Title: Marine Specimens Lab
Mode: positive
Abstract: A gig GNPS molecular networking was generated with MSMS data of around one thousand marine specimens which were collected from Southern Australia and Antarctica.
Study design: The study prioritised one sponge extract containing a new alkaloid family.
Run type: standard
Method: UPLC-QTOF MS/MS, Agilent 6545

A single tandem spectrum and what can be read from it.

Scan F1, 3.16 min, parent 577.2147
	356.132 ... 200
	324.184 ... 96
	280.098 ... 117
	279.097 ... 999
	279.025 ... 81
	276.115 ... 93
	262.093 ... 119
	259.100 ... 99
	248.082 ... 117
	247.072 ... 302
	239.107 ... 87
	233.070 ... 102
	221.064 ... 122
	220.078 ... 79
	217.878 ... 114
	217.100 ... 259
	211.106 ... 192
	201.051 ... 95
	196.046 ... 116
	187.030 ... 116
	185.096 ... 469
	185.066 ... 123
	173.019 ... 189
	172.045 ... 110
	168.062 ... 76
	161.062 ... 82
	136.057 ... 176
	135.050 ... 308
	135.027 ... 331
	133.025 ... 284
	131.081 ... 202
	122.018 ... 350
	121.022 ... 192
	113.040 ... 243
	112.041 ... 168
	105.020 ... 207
Ion C32H34FN2O5S+; neutral C32H33FN2O5S, RDBE 17; structure open.
Peak assignments: 105.020: C3H5O4+; 112.041: C2H7FNO3+; 121.022: C3H6FN2S+; 131.081: C5H11N2O2+; 133.025: C3H5N2O4+; 136.057: C8H7FN+; 201.051: C7H9N2O5+; 211.106: C10H15N2O3+
